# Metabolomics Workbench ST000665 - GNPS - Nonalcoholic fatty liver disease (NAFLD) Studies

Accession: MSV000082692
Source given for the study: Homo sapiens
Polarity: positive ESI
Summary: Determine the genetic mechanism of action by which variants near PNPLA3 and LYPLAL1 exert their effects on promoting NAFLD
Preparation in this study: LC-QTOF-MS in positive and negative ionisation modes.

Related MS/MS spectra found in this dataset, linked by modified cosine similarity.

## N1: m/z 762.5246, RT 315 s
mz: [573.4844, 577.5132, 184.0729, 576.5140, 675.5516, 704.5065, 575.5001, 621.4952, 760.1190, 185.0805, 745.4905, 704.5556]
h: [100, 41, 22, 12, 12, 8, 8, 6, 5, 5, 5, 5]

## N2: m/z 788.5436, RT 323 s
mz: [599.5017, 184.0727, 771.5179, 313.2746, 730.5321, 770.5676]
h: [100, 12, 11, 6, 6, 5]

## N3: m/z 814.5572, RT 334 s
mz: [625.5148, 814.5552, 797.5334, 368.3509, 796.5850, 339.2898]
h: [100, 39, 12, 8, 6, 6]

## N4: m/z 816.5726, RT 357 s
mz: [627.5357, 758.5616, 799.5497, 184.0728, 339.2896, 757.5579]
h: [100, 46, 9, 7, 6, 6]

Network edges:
N2 to N3: +26.0136, +C2H2
N1 to N2: +26.0190, +C2H2
N3 to N4: +2.0154, +H2

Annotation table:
N2: Peaks explained: 771.5179 C42H76O10P+, 599.5017 C39H67O4+, 313.2746 C19H37O3+. Fragments are those of a phosphatidylglycerol (or its isomer BMP). Mass fits PG 36:4, C42H75O10P, as [M+NH4]+. Only the total of carbons and double bonds is known.
N3: Lipid: PG 38:5 (C44H77O10P, [M+NH4]+). Only the total of carbons and double bonds is known.
N1: The ion is C40H77NO10P+. Class: Glycerophospholipids.
N4: Assigned ions: 799.5497 C44H80O10P+, 627.5357 C41H71O4+, 339.2896 C21H39O3+. phosphatidylglycerol (or its isomer BMP); PG 38:4; C44H79O10P; [M+NH4]+.
